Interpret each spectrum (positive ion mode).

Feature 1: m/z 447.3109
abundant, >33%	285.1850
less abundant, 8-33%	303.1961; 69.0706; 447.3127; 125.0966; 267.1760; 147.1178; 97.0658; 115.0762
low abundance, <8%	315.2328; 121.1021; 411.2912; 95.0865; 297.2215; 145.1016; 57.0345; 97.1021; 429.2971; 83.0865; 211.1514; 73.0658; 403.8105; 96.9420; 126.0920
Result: The ion is C27H43O5+. Estimated probability 1.00. RT = 5.1 min.
Fragment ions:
  447.3127 = C27H43O5+ (precursor)
  411.2912 = C27H39O3+
  315.2328 = C21H31O2+
  303.1961 = C19H27O3+
  297.2215 = C21H29O+
  285.1850 = C19H25O2+
  147.1178 = C11H15+
  145.1016 = C11H13+
  125.0966 = C8H13O+
  121.1021 = C9H13+
  115.0762 = C6H11O2+
  97.1021 = C7H13+
  97.0658 = C6H9O+
  95.0865 = C7H11+
  69.0706 = C5H9+
  57.0345 = C3H5O+

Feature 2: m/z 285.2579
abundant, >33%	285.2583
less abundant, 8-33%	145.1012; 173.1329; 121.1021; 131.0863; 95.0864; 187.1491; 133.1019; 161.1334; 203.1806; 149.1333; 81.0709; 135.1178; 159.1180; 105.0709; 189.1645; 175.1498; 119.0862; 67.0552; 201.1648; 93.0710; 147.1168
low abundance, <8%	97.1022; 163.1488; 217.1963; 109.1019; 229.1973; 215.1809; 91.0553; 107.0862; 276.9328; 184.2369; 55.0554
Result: The ion is C21H33+. Estimated probability 1.00. RT = 5.1 min.
Fragment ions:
  285.2583 = C21H33+ (precursor)
  217.1963 = C16H25+
  215.1809 = C16H23+
  203.1806 = C15H23+
  201.1648 = C15H21+
  189.1645 = C14H21+
  187.1491 = C14H19+
  173.1329 = C13H17+
  163.1488 = C12H19+
  161.1334 = C12H17+
  159.1180 = C12H15+
  149.1333 = C11H17+
  147.1168 = C11H15+
  145.1012 = C11H13+
  135.1178 = C10H15+
  133.1019 = C10H13+
  131.0863 = C10H11+
  121.1021 = C9H13+
  119.0862 = C9H11+
  109.1019 = C8H13+
  107.0862 = C8H11+
  105.0709 = C8H9+
  97.1022 = C7H13+
  95.0864 = C7H11+
  93.0710 = C7H9+
  91.0553 = C7H7+
  81.0709 = C6H9+
  67.0552 = C5H7+
  55.0554 = C4H7+

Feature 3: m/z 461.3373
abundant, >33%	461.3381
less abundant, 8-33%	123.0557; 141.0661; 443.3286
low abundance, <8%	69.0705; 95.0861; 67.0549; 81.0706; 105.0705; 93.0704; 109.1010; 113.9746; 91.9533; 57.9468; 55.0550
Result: The ion is C27H45N2O4+. Estimated probability 0.98. RT = 5.2 min.
Fragment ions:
  461.3381 = C27H45N2O4+ (precursor)
  443.3286 = C27H43N2O3+
  141.0661 = C6H9N2O2+
  123.0557 = C6H7N2O+
  109.1010 = C8H13+
  105.0705 = C8H9+
  95.0861 = C7H11+
  93.0704 = C7H9+
  81.0706 = C6H9+
  69.0705 = C5H9+
  67.0549 = C5H7+
  55.0550 = C4H7+

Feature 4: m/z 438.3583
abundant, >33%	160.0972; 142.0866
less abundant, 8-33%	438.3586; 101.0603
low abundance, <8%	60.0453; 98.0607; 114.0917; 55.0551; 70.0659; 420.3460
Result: C26H48NO4+; most likely C26H47NO4 as [M+H]+. No structure assigned. Estimated probability 0.73. RT = 5.2 min.
Fragment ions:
  438.3586 = C26H48NO4+ (precursor)
  160.0972 = C7H14NO3+
  142.0866 = C7H12NO2+
  101.0603 = C5H9O2+
  60.0453 = C2H6NO+

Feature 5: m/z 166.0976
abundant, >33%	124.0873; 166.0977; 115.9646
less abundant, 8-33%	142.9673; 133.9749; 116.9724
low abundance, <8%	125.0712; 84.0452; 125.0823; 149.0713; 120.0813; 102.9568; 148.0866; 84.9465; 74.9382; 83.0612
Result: C8H12N3O+; most likely C8H11N3O as [M+H]+. No structure assigned. Estimated probability 0.92. RT = 5.2 min.
Fragment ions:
  166.0977 = C8H12N3O+ (precursor)
  125.0712 = C6H9N2O+
  124.0873 = C6H10N3+
  84.0452 = C4H6NO+

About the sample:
Organism: Homo sapiens
Instrument: Q Exactive
This injection: material: feces; extract: methanol-water (1:1); method: C18 reverse phase, ESI positive, Q Exactive; treatment: anti-inflammatory diet; time: visit T3; clinical group: rheumatoid arthritis
Data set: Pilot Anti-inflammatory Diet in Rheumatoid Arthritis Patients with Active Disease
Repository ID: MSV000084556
